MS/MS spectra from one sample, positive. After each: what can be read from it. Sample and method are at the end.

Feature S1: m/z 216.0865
strong (>30%): 180.0654 [C9H10NO3+ loss of 2 H2O] 170.0810 [C8H12NO3+ loss of CH2O2] 152.0705 [C8H10NO2+ loss of CH2O2 + H2O]
medium (5-30%): 216.0864 [C9H14NO5+ (precursor)] 198.0761 [C9H12NO4+ loss of H2O] 174.9768 129.0544 [C6H9O3+ loss of C3H5NO2] 128.0704 [C6H10NO2+ loss of C3H4O3] 126.0912 [C7H12NO+ loss of C2H2O4] 124.0755 [C7H10NO+ loss of C2H4O4] 111.0438 [C6H7O2+] 110.0600 [C6H8NO+] 106.0651 [C7H8N+] 98.0599 [C5H8NO+] 88.0393 [C3H6NO2+] 83.0490 [C5H7O+] 82.0651 [C5H8N+]
weak (<5%): 192.9872 108.0441 84.0806 [C5H10N+]
Interpretation: Likely formula C9H13NO5 ([M+H]+, ion C9H14NO5+). Class: Carboxylic acids and derivatives. RT = 400 s

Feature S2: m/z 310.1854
strong (>30%): 72.0444 [C3H6NO+]
medium (5-30%): 310.1856 [C13H28NO7+ (precursor)] 282.1908 [C12H28NO6+ loss of CO] 239.1487 [C10H23O6+ loss of C3H5NO] 133.0859 [C6H13O3+] 89.0596 [C4H9O2+]
weak (<5%): 116.0706 [C5H10NO2+]
Interpretation: Composition C13H28NO7+; not identified further. RT = 398 s

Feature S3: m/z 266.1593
strong (>30%): 72.0444 [C3H6NO+]
medium (5-30%): 266.1596 [C11H24NO6+ (precursor)] 238.1647 [C10H24NO5+ loss of CO] 89.0596 [C4H9O2+]
weak (<5%): 195.1226
Interpretation: Composition C11H24NO6+; not identified further. Class: Carboxylic acids and derivatives. RT = 382 s

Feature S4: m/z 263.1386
strong (>30%): 263.1387 [C14H19N2O3+ (precursor)]
medium (5-30%): 245.1282 [C14H17N2O2+ loss of H2O] 227.1178 [C14H15N2O+ loss of 2 H2O] 215.1174 [C13H15N2O+ loss of CH4O2] 199.1229 [C13H15N2+ loss of CH2O2 + H2O] 185.1072 [C12H13N2+ loss of C2H6O3] 171.0915 [C11H11N2+ loss of C3H8O3]
weak (<5%): 237.9420 217.0641 201.1025 [C12H13N2O+ loss of C2H6O2] 172.0992 [C11H12N2+•] 149.0710 [C8H9N2O+] 116.0162 114.0370 107.0603 [C6H7N2+] 104.1114 91.0540 [C7H7+] 83.9308 70.9820
Interpretation: Composition C14H19N2O3+; not identified further. RT = 370 s

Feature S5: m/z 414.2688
strong (>30%): 414.2692 [C18H40NO9+ (precursor)]
medium (5-30%): 264.1801 [C12H26NO5+] 220.1541 [C10H22NO4+] 176.1280 [C8H18NO3+] 114.0913 [C6H12NO+] 70.0651 [C4H8N+]
weak (<5%): 308.2061 [C14H30NO6+] 132.1016 89.0597 [C4H9O2+] 88.0755 [C4H10NO+] 84.0806 [C5H10N+] 72.0806 [C4H10N+]
Interpretation: Ion formula probably C18H40NO9+. RT = 376 s

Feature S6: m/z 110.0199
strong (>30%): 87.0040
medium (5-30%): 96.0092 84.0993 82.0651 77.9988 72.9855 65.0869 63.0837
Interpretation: No confident match or formula. RT = 396 s

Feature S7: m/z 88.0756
strong (>30%): 88.0756 [C4H10NO+ (precursor)]
medium (5-30%): 70.0651 [C4H8N+ loss of H2O] 60.0809 [C3H10N+ loss of CO] 59.0596 58.0652 [C3H8N+ loss of CH2O]
weak (<5%): 66.9461 60.0823 60.0446 [C2H6NO+ loss of C2H4] 60.0249
Interpretation: Likely formula C4H9NO ([M+H]+, ion C4H10NO+). RT = 387 s.
Ranked candidates for C4H9NO [M+H]+: Butyramide, CCCC(N)=O 0.14; Isobutyramide, CC(C)C(N)=O 0.06; Morpholine, C1COCCN1 0.05; 3-ethylaziridin-2-ol, CCC1NC1O 0.04; other 0.71

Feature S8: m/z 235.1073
strong (>30%): 235.1074 [C12H15N2O3+ (precursor)] 217.0970 [C12H13N2O2+ loss of H2O]
medium (5-30%): 189.1021 [C11H13N2O+ loss of CH2O2] 175.0865 [C10H11N2O+ loss of C2H4O2] 103.0389 [C4H7O3+] 87.0440 [C4H7O2+]
weak (<5%): 89.0596
Interpretation: Likely formula C12H14N2O3 ([M+H]+, ion C12H15N2O3+). RT = 377 s.
Ranked candidates for C12H14N2O3 [M+H]+: 3-(5-methoxy-1-methylbenzimidazol-2-yl)propanoic acid, COc1ccc2c(c1)nc(CCC(=O)O)n2C 0.29; 3-(6-methoxy-1-methylbenzimidazol-2-yl)propanoic acid, COc1ccc2nc(CCC(=O)O)n(C)c2c1 0.06; 4-(6-methoxy-1H-benzimidazol-2-yl)butanoic acid, COc1ccc2nc(CCCC(=O)O)[nH]c2c1 0.04; other 0.61

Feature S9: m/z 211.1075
strong (>30%): 211.1076 [C10H15N2O3+ (precursor)] 193.0971 [C10H13N2O2+ loss of H2O] 175.0865 [C10H11N2O+ loss of 2 H2O] 149.0709 [C8H9N2O+ loss of C2H6O2] 147.0916 [C9H11N2+ loss of CH2O2 + H2O]
medium (5-30%): 167.0815 [C8H11N2O2+ loss of C2H4O] 121.0758 [C7H9N2+ loss of C3H6O3] 98.9842
Interpretation: Likely formula C10H14N2O3 ([M+H]+, ion C10H15N2O3+). RT = 405 s

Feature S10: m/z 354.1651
strong (>30%): 354.1656 [C16H24N3O6+ (precursor)] 336.1550 [C16H22N3O5+ loss of H2O] 308.1600 [C15H22N3O4+ loss of CH2O2] 291.1335 [C15H19N2O4+ loss of CH5NO2] 273.1229 [C15H17N2O3+ loss of CH7NO3]
medium (5-30%): 318.1444 [C16H20N3O4+ loss of 2 H2O] 290.1494 [C15H20N3O3+ loss of CH2O2 + H2O] 255.1126 [C15H15N2O2+ loss of CH9NO4] 247.1073 [C13H15N2O3+] 227.1175 [C14H15N2O+] 221.0917 [C11H13N2O3+] 208.0841 [C10H12N2O3+•]
weak (<5%): 309.1443 [C15H21N2O5+ loss of CH3NO] 245.1279 [C14H17N2O2+] 237.1019 235.1075 [C12H15N2O3+] 229.0968 [C13H13N2O2+] 213.1020 [C13H13N2O+] 203.0816 [C11H11N2O2+] 190.0734 174.0912 [C11H12NO+] 174.0788
Interpretation: Likely formula C16H23N3O6 ([M+H]+, ion C16H24N3O6+). Class: Carboxylic acids and derivatives. RT = 379 s

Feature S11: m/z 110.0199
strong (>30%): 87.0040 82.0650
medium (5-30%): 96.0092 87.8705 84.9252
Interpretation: Unassigned. RT = 407 s

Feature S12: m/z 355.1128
strong (>30%): 337.1024 [C15H17N2O7+ loss of H2O] 319.0919 [C15H15N2O6+ loss of 2 H2O] 291.0971 [C14H15N2O5+ loss of CH2O2 + H2O]
medium (5-30%): 355.1131 [C15H19N2O8+ (precursor)] 308.8987 293.1129 [C14H17N2O5+ loss of CH2O3] 275.1021 [C14H15N2O4+ loss of CH4O4] 273.0861 [C14H13N2O4+ loss of CH6O4] 247.1070 [C13H15N2O3+] 247.0708 [C12H11N2O4+] 245.0917 [C13H13N2O3+] 234.0995 233.0916 [C12H13N2O3+] 231.0762 [C12H11N2O3+] 185.0706 [C11H9N2O+] 173.0706 [C10H9N2O+]
weak (<5%): 331.9135 229.0980 [C13H13N2O2+] 215.0814 [C12H11N2O2+] 205.0973 203.0809 [C11H11N2O2+] 187.0867 [C11H11N2O+]
Interpretation: Likely formula C15H18N2O8 ([M+H]+, ion C15H19N2O8+). RT = 403 s

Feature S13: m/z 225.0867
strong (>30%): 207.0763 [C10H11N2O3+ loss of H2O]
medium (5-30%): 225.0868 [C10H13N2O4+ (precursor)] 179.0814 [C9H11N2O2+ loss of CH2O2] 137.0709 [C7H9N2O+ loss of C3H4O3] 133.0759 [C8H9N2+ loss of C2H4O4]
weak (<5%): 165.0658
Interpretation: Likely formula C10H12N2O4 ([M+H]+, ion C10H13N2O4+). RT = 402 s.
Ranked candidates for C10H12N2O4 [M+H]+: 3-[5-(2-carboxyethyl)pyrazin-2-yl]propanoic acid, O=C(O)CCc1cnc(CCC(=O)O)cn1 0.28; other 0.72

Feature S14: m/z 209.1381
strong (>30%): 103.0753 [C5H11O2+] 89.0596 [C4H9O2+] 59.0493 [C3H7O+]
medium (5-30%): 209.1383 [C9H21O5+ (precursor)] 147.1014 [C7H15O3+ loss of C2H6O2] 133.0859 [C6H13O3+ loss of C3H8O2]
weak (<5%): 165.1118
Interpretation: Composition C9H21O5+; not identified further. Class: Organooxygen compounds. RT = 405 s

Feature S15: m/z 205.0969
strong (>30%): 188.0705 [C11H10NO2+ loss of NH3] 146.0600 [C9H8NO+ loss of C2H5NO]
medium (5-30%): 176.9719 159.0917 [C10H11N2+ loss of CH2O2] 144.0807 [C10H10N+ loss of CH3NO2] 118.0650 [C8H8N+ loss of C3H5NO2]
weak (<5%): 194.9823 170.0600 [C11H8NO+ loss of H2O + NH3] 146.9612 132.0807 [C9H10N+ loss of C2H3NO2] 128.9507 87.0440
Interpretation: [M+H]+ of Tryptophan (C11H12N2O2); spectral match. NC(Cc1c[nH]c2ccccc12)C(=O)O Alternative with the same formula: O=C(O)CNCc1c[nH]c2ccccc12. Compound class: Organoheterocyclic compounds > Indoles and derivatives. RT = 387 s

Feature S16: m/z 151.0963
strong (>30%): 128.0193 89.0597 [C4H9O2+ loss of C2H6O2]
medium (5-30%): 146.0297 118.0349 107.0702 [C4H11O3+ loss of C2H4O] 105.0032 100.0243
weak (<5%): 151.0946 [C6H15O4+ (precursor)] 123.0140 109.1012 109.0647 93.0700
Interpretation: Composition C6H15O4+; not identified further. Class: Organooxygen compounds. May be an in-source fragment. RT = 388 s

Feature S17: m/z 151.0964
strong (>30%): 128.0191 89.0596 [C4H9O2+ loss of C2H6O2]
medium (5-30%): 146.0296 118.0347 105.0032 100.0242
weak (<5%): 151.0954 [C6H15O4+ (precursor)] 123.0805 123.0136 107.0701 [C4H11O3+ loss of C2H4O] 105.0696 95.0855 86.9925
Interpretation: Likely formula C6H14O4 ([M+H]+, ion C6H15O4+). Class: Organooxygen compounds. RT = 410 s.
Ranked candidates for C6H14O4 [M+H]+: Triethylene glycol, OCCOCCOCCO 0.58; other 0.42

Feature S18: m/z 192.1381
strong (>30%): 192.1382 [C12H18NO+ (precursor)] 133.0647 [C9H9O+ loss of C3H9N]
medium (5-30%): 119.0491 [C8H7O+ loss of C4H11N] 105.0698 [C8H9+ loss of C4H9NO] 58.0653 [C3H8N+]
Interpretation: Composition C12H18NO+; not identified further. RT = 365 s.
Ranked candidates for C12H18NO [M]+: (4-acetylphenyl)methyl-trimethylazanium, CC(=O)c1ccc(C[N+](C)(C)C)cc1 0.30; other 0.70

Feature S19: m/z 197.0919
strong (>30%): 197.0920 [C9H13N2O3+ (precursor)] 179.0814 [C9H11N2O2+ loss of H2O]
medium (5-30%): 167.0814 [C8H11N2O2+ loss of CH2O] 161.0708 [C9H9N2O+ loss of 2 H2O] 151.0865 [C8H11N2O+ loss of CH2O2] 149.0708 [C8H9N2O+ loss of CH4O2] 133.0760 [C8H9N2+ loss of CH2O2 + H2O] 121.0758 [C7H9N2+ loss of C2H4O3]
Interpretation: Composition C9H13N2O3+; not identified further. RT = 377 s

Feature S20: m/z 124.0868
strong (>30%): 124.0869 [C6H10N3+ (precursor)]
medium (5-30%): 83.0603 [C4H7N2+ loss of C2H3N]
weak (<5%): 121.9416 114.1547 107.0604 [C6H7N2+ loss of NH3] 106.0652 97.0475 96.0807 96.0443 94.9404 84.0709 81.0446 [C4H5N2+ loss of C2H5N] 76.9117 51.9146
Interpretation: Composition C6H10N3+; not identified further. RT = 364 s

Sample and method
Sample origin: Komagataella phaffii
Acquired on: Q Exactive HF
Preparation in this study: Acquity HSS T3 reverse phase column (2.1 x 150 mm, 1.8 um); A: water 0.1% formic acid, B: 95% acetonitrile; Q Exactive HF, DDA, positive mode.
This injection: method: reverse phase, positive mode, DDA, Q Exactive HF
Data set: Komagataella phaffii metabolites RP ACN
